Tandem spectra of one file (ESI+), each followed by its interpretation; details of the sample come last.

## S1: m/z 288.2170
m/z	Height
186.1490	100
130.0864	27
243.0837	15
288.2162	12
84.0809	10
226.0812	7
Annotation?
Ion formula C15H30NO4+; adduct and structure open. Retention 262 s.
Peak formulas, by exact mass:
288.2162: C15H30NO4+ (precursor)
186.1490: C10H20NO2+ (C5H10O2 lost)
130.0864: C6H12NO2+ (C9H18O2 lost)
84.0809: C5H10N+

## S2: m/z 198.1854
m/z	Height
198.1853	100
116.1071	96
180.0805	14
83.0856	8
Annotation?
Likely formula C12H23NO ([M+H]+, ion C12H24NO+). Retention 263 s.
Peak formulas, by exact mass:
198.1853: C12H24NO+ (precursor)
116.1071: C6H14NO+ (C6H10 lost)
83.0856: C6H11+ (C6H13NO lost)
Candidates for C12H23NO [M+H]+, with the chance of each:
N-cyclohexylhexanamide, CCCCCC(=O)NC1CCCCC1 (25%)
something else (75%)

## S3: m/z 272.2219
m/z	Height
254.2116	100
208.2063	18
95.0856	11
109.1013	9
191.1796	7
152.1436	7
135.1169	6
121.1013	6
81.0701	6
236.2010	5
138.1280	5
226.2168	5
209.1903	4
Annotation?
Likely formula C15H29NO3 ([M+H]+, ion C15H30NO3+). Retention 263 s.
Peak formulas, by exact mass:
254.2116: C15H28NO2+ (H2O lost)
236.2010: C15H26NO+ (2 H2O lost)
226.2168: C14H28NO+ (CH2O2 lost)
209.1903: C14H25O+ (CH5NO2 lost)
208.2063: C14H26N+ (CH2O2 + H2O lost)
191.1796: C14H23+ (CH7NO3 lost)
152.1436: C10H18N+ (C5H12O3 lost)
138.1280: C9H16N+ (C6H14O3 lost)
135.1169: C10H15+ (C5H15NO3 lost)
121.1013: C9H13+ (C6H17NO3 lost)
109.1013: C8H13+ (C7H17NO3 lost)
95.0856: C7H11+ (C8H19NO3 lost)
81.0701: C6H9+ (C9H21NO3 lost)
Candidates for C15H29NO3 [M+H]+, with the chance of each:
15-amino-15-oxopentadecanoic acid, NC(=O)CCCCCCCCCCCCCC(=O)O (in silico) (16%)
something else (84%)

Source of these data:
Species: Amycolatopsis
Acquired on: Q-Exactive
Study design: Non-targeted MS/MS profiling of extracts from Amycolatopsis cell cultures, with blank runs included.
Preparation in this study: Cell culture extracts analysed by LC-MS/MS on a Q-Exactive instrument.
Method: Q-Exactive LC-MS/MS
Material: cell culture extract
Study: Amycolatopsis Extracts
